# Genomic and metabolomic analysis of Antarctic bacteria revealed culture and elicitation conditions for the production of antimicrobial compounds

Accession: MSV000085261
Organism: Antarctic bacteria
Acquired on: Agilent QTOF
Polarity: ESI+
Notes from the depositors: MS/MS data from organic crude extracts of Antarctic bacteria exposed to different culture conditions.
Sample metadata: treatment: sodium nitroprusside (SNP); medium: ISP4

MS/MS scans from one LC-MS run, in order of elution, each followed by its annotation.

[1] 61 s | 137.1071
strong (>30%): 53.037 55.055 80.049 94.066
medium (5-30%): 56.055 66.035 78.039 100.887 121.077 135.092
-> The ion is C8H13N2+. (p = 1.00).
Peak formulas, by exact mass: 53.037 = C4H5+ (loss of C4H8N2); 55.055 = C4H7+ (loss of C4H6N2); 66.035 = C4H4N+ (loss of C4H9N); 80.049 = C5H6N+ (loss of C3H7N); 94.066 = C6H8N+ (loss of C2H5N)

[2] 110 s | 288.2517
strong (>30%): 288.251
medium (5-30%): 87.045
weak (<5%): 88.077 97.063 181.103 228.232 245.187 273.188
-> The ion is C16H34NO3+. (p = 0.98).
Peak formulas, by exact mass: 87.045 = C4H7O2+; 88.077 = C4H10NO+; 228.232 = C14H30NO+ (loss of C2H4O2); 288.251 = precursor

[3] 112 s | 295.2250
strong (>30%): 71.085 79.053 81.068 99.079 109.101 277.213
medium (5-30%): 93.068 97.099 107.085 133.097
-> The ion is C18H31O3+. Class: Fatty Acyls. (p = 1.00).
Peak formulas, by exact mass: 71.085 = C5H11+; 79.053 = C6H7+; 81.068 = C6H9+; 93.068 = C7H9+; 99.079 = C6H11O+ (loss of C12H20O2); 107.085 = C8H11+ (loss of C10H20O3); 109.101 = C8H13+ (loss of C10H18O3); 277.213 = C18H29O2+ (loss of H2O)

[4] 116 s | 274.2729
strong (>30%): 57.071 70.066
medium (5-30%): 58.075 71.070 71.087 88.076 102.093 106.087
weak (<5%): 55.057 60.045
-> The ion is C16H36NO2+. (p = 0.99).
Peak formulas, by exact mass: 57.071 = C4H9+; 70.066 = C4H8N+; 88.076 = C4H10NO+ (loss of C12H26O); 106.087 = C4H12NO2+ (loss of C12H24)
Candidates, with the chance of each: Lauryldiethanolamine, CCCCCCCCCCCCN(CCO)CCO as [M+H]+, p=33%; 2-[2-ethyldecyl(2-hydroxyethyl)amino]ethanol, CCCCCCCCC(CC)CN(CCO)CCO as [M+H]+, p=5%; Palmitic acid, CCCCCCCCCCCCCCCC(=O)O as [M+NH4]+, p=4%; other, p=58%

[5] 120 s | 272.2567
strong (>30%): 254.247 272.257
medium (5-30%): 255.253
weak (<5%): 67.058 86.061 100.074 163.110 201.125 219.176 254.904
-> Likely formula C16H33NO2 ([M+H]+, ion C16H34NO2+). (p = 0.80).
Peak formulas, by exact mass: 100.074 = C5H10NO+ (loss of C11H24O); 254.247 = C16H32NO+ (loss of H2O); 272.257 = precursor
Candidates for C16H33NO2 [M+H]+, with the chance of each: CCCCCCCCCCCCN1CCOC(O)C1 (in silico), p=11%; other, p=89%

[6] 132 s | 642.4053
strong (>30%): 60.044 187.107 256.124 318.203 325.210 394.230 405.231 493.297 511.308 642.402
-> Likely formula C31H55N5O9 ([M+H]+, ion C31H56N5O9+). (p = 0.96).
Peak formulas, by exact mass: 60.044 = C2H6NO+; 187.107 = C8H15N2O3+; 256.124 = C6H18N5O6+; 405.231 = C17H33N4O7+; 511.308 = C25H43N4O7+ (loss of C6H13NO2); 642.402 = precursor
Candidates for C31H55N5O9 [M+H]+, with the chance of each: Stephensiolide D, CCCCCCCCCC(=O)NC1C(=O)NC(CO)C(=O)NC(CO)C(=O)NC(C(C)C)C(=O)NC(C(C)CC)C(=O)OC1C, p=15%; other, p=85%

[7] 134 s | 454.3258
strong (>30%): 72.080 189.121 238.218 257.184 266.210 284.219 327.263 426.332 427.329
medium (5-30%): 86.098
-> Likely formula C24H43N3O5 ([M+H]+, ion C24H44N3O5+). Class: Peptidomimetics. (p = 0.98).
Peak formulas, by exact mass: 72.080 = C4H10N+; 189.121 = C8H17N2O3+; 238.218 = C15H28NO+; 257.184 = C13H25N2O3+ (loss of C11H19NO2); 266.210 = C16H28NO2+ (loss of C8H16N2O3); 284.219 = C16H30NO3+ (loss of C8H14N2O2); 327.263 = C18H35N2O3+ (loss of C6H9NO2); 426.332 = C23H44N3O4+ (loss of CO)

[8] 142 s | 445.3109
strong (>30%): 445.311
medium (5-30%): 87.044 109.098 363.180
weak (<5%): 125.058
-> Likely formula C22H46O7 ([M+Na]+, ion C22H46NaO7+). Class: Organooxygen compounds. Another ion of the same compound would help confirm this. (p = 0.92).
Peak formulas, by exact mass: 87.044 = C4H7O2+; 445.311 = precursor

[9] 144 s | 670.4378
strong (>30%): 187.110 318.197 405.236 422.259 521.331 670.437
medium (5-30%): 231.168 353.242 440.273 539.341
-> Likely formula C33H59N5O9 ([M+H]+, ion C33H60N5O9+). Class: Peptidomimetics. (p = 0.95).
Peak formulas, by exact mass: 318.197 = C21H24N3+; 353.242 = C19H33N2O4+; 422.259 = C17H36N5O7+; 670.437 = precursor
Candidates for C33H59N5O9 [M+H]+, with the chance of each: Stephensiolide I, CCCCCCCCCCCC(=O)NC1C(=O)NC(CO)C(=O)NC(CO)C(=O)NC(C(C)C)C(=O)NC(C(C)CC)C(=O)OC1C, p=31%; other, p=69%

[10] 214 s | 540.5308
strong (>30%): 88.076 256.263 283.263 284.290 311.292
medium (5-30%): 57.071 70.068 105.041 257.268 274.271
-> The ion is C34H70NO3+. (p = 0.99).
Peak formulas, by exact mass: 57.071 = C4H9+; 88.076 = C4H10NO+; 256.263 = C16H34NO+; 274.271 = C16H36NO2+; 283.263 = C18H35O2+; 311.292 = C20H39O2+
